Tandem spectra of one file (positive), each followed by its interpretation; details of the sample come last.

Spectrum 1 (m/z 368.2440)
60.0813; 13 <C3H10N+>
81.0701; 7 <C6H9+>
85.0286; 67 <C4H5O2+>
93.0700; 7 <C7H9+>
101.0599; 6 <C5H9O2+>
105.0700; 7 <C8H9+>
107.0857; 5 <C8H11+>
119.0857; 10 <C9H11+>
135.1169; 5 <C10H15+>
144.1021; 4 <C7H14NO2+>
145.1012; 4 <C11H13+>
147.1170; 30 <C11H15+>
157.0498; 8 <C7H9O4+>
159.1171; 12 <C12H15+>
161.1327; 10 <C12H17+>
171.1170; 12 <C13H15+>
189.1276; 18 <C13H17O+>
207.1382; 5 <C13H19O2+>
279.1590; 6 <C16H23O4+>
291.1588; 9 <C17H23O4+>
309.1699; 4 <C17H25O5+>
368.2440; 100 <precursor>
Annotation: acylcarnitine; CAR 13:3;O; C20H33NO5; [M+H]+. tR 3.3 min.

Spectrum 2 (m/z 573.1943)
83.0859; 3
159.0418; 2
176.0451; 3
197.0812; 6 <C10H13O4+>
216.0762; 42 <C11H13NaO3+•>
217.0829; 5 <C11H14NaO3+>
397.1629; 100 <C21H26NaO6+>
398.1659; 9
573.1956; 23 <precursor>
Annotation: Likely formula C27H34O12 ([M+Na]+, ion C27H34NaO12+). tR 3.6 min.
Ranked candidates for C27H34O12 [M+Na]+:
  0.11 C=CCc1cc(OC)c(OC(C)C(O)c2ccc(OC3OC(C(=O)O)C(O)C(O)C3O)c(OC)c2)c(OC)c1 (in silico)
  0.89 none of these

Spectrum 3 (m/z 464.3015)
76.0396; 42 <C2H6NO2+>
95.0857; 19 <C7H11+>
107.0858; 20 <C8H11+>
119.0857; 17 <C9H11+>
121.1014; 16 <C9H13+>
133.1014; 36 <C10H13+>
147.1171; 19 <C11H15+>
158.0816; 19 <C7H12NO3+>
211.1484; 16 <C16H19+>
225.1643; 17 <C17H21+>
227.1437; 17 <C16H19O+>
229.1591; 27 <C16H21O+>
243.1747; 28 <C17H23O+>
269.1906; 17
289.1409; 40
289.1776; 21
317.2264; 29
335.2371; 79 <C24H31O+>
353.2482; 80 <C24H33O2+>
410.2698; 22
428.2801; 100 <C26H38NO4+>
446.2905; 17 <C26H40NO5+>
Annotation: Level 3: related to the [M+H-H2O]+ ion of glycocholic acid, CC(CCC(=O)NCC(=O)O)C1CCC2C3C(O)CC4CC(O)CCC4(C)C3CC(O)C12C, with +O (+15.9949 Da). Ion formula C26H42NO6+. The formula is firmer than the structure. tR 3.6 min.

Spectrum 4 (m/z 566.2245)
85.0286; 2
137.0599; 8 <C8H9O2+>
141.0184; 2
151.0756; 20 <C9H11O2+>
163.0757; 98 <C10H11O2+>
164.0791; 4
175.0757; 7 <C11H11O2+>
177.0913; 100 <C11H13O2+>
178.0948; 5
189.0912; 6 <C12H13O2+>
193.0862; 18 <C11H13O3+>
306.1241; 2
337.1436; 13 <C21H21O4+>
355.1548; 60 <C21H23O5+>
356.1576; 5
373.1653; 74 <C21H25O6+>
374.1687; 7
447.3475; 2
Annotation: Likely formula C27H32O12 ([M+NH4]+, ion C27H36NO12+). tR 3.6 min.

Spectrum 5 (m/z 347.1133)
67.0547; 3
81.0702; 8 <C6H9+>
85.0287; 5 <C4H5O2+>
91.0544; 3
95.0857; 3
119.0494; 11 <C8H7O+>
123.1169; 5
124.1203; 3
147.0443; 14 <C9H7O2+>
165.0551; 3
167.0342; 79 <C8H7O4+>
167.0706; 6 <C9H11O3+>
168.0375; 3
175.0393; 52 <C10H7O3+>
181.0860; 4 <C10H13O3+>
185.0447; 35 <C8H9O5+>
192.0419; 3
193.0499; 29 <C10H9O4+>
207.0656; 100 <C11H11O4+>
208.0688; 4
329.1026; 3
347.1132; 33 <precursor>
Annotation: Likely formula C18H18O7 ([M+H]+, ion C18H19O7+). tR 3.5 min.

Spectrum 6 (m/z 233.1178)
79.0545; 25 <C6H7+>
81.0701; 29 <C6H9+>
91.0544; 47 <C7H7+>
93.0700; 35 <C7H9+>
105.0701; 50 <C8H9+>
107.0492; 30 <C7H7O+>
109.1014; 29 <C8H13+>
117.0700; 25 <C9H9+>
119.0857; 28 <C9H11+>
131.0857; 44 <C10H11+>
133.0649; 59 <C9H9O+>
133.1013; 25 <C10H13+>
145.1013; 62 <C11H13+>
147.1169; 25 <C11H15+>
155.0857; 24 <C12H11+>
159.1171; 52 <C12H15+>
169.1014; 48 <C13H13+>
173.0963; 86 <C12H13O+>
187.1120; 90 <C13H15O+>
187.1481; 39
215.1072; 80 <C14H15O2+>
233.1175; 100 <precursor>
Annotation: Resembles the [M+H]+ spectrum of parthenolide (C=C1C(=O)OC2C1CCC(C)=CCCC1(C)OC21, m/z 249.1485); the precursor differs by -CH4. Formula C14H16O3, [M+H]+. The formula is firmer than the structure. tR 3.2 min.

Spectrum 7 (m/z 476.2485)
81.0702; 44 <C6H9+>
93.0701; 37 <C7H9+>
95.0857; 68 <C7H11+>
107.0857; 45 <C8H11+>
109.1014; 37 <C8H13+>
112.0759; 40
119.0858; 27 <C9H11+>
121.1014; 30 <C9H13+>
133.1014; 35 <C10H13+>
135.1170; 35 <C10H15+>
145.1014; 38 <C11H13+>
147.1171; 40 <C11H15+>
159.1171; 25 <C12H15+>
162.1128; 100 <C7H16NO3+>
173.1328; 46 <C13H17+>
201.1640; 49 <C15H21+>
215.0702; 43 <C13H11O3+>
219.1748; 30 <C15H23O+>
229.1592; 30 <C16H21O+>
247.1695; 95 <C16H23O2+>
265.1798; 54 <C16H25O3+>
300.1593; 44
Annotation: Composition C22H38NO10+; not identified further. tR 3.4 min.

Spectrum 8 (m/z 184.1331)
81.0701; 7 <C6H9+>
84.9599; 2
97.1013; 2
109.0285; 4
109.0650; 24 <C7H9O+>
114.1279; 100 <C7H16N+>
115.1313; 3
125.1074; 6
126.0915; 26 <C7H12NO+>
143.1181; 4
156.1385; 4 <C9H18NO+>
Annotation: Composition C10H18NO2+; not identified further. tR 3.3 min.
Ranked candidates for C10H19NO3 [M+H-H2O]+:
  0.29 N-Acetylaminooctanoic acid, CCCCCCC(NC(C)=O)C(=O)O
  0.71 none of these

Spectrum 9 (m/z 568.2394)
133.0648; 3
143.0856; 2
161.0599; 6 <C10H9O2+>
167.0705; 14 <C9H11O3+>
171.0806; 7 <C12H11O+>
177.0912; 79 <C11H13O2+>
178.0946; 4
181.0861; 4
193.0860; 100 <C11H13O3+>
194.0894; 5
195.1017; 2
203.1067; 78 <C13H15O2+>
204.1102; 5
357.1701; 6 <C21H25O5+>
Annotation: Likely formula C27H34O12 ([M+NH4]+, ion C27H38NO12+). tR 3.2 min.

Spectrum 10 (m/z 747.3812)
107.0857; 2
119.0858; 2
145.1014; 3
147.1171; 3
159.1172; 4 <C12H15+>
199.1484; 3
209.1330; 3
213.1641; 6 <C16H21+>
227.1440; 3
227.1795; 3
241.1955; 2
245.1539; 6 <C16H21O2+>
247.1693; 2
259.1695; 2
319.2423; 5 <C24H31+>
337.2527; 7 <C24H33O+>
355.2640; 100 <C24H35O2+>
356.2672; 12
373.2744; 33 <C24H37O3+>
374.2780; 4
Annotation: Composition C36H59O16+; not identified further. tR 3.6 min.

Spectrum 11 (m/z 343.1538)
81.0702; 4 <C6H9+>
105.0701; 6 <C8H9+>
107.0493; 12 <C7H7O+>
121.0650; 5 <C8H9O+>
123.1171; 3
133.0650; 100 <C9H9O+>
134.0683; 3
137.0599; 3
145.0650; 13 <C10H9O+>
151.0756; 47 <C9H11O2+>
159.0808; 4
177.0913; 17 <C11H13O2+>
189.0912; 5 <C12H13O2+>
190.0989; 3
193.0862; 49 <C11H13O3+>
205.0862; 5 <C12H13O3+>
276.1139; 3
279.1377; 5 <C19H19O2+>
292.1093; 3
307.1324; 14 <C20H19O3+>
325.1436; 37 <C20H21O4+>
343.1546; 16 <precursor>
Annotation: Composition C20H23O5+; not identified further. Likely class: Furanoid lignans. tR 3.5 min.

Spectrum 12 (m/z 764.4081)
85.0287; 3
91.0391; 2
127.0391; 2
141.0184; 3
145.0498; 2
145.1014; 2
159.1171; 3
163.0605; 3
199.1481; 2
213.1641; 4 <C16H21+>
227.1439; 2
227.1795; 2
241.1954; 2
245.1539; 5 <C16H21O2+>
319.2423; 4 <C24H31+>
337.2530; 6 <C24H33O+>
355.2640; 100 <C24H35O2+>
356.2672; 11
373.2744; 56 <C24H37O3+>
374.2778; 6
391.2845; 3
Annotation: Likely formula C36H58O16 ([M+NH4]+, ion C36H62NO16+). tR 3.6 min.
Ranked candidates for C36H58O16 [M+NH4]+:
  0.06 CC(CCC(=O)O)C1CCC2C3C(O)CC4CC(OC5OC(C(=O)O)C(O)C(OC6OC(CO)C(O)C(O)C6O)C5O)CCC4(C)C3CC(O)C12C (in silico)
  0.05 CC(CCC(=O)O)C1CCC2C3C(O)CC4CC(OC5OC(C(=O)O)C(OC6OC(CO)C(O)C(O)C6O)C(O)C5O)CCC4(C)C3CC(O)C12C (in silico)
  0.89 none of these

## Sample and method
Sample origin: Homo sapiens
Acquired on: Q Exactive
Clinical group: healthy
Extract: methanol
Method: C18 positive ESI, Q Exactive
Material: urine
Dataset: Amerindians UrbanizationGradient
Repository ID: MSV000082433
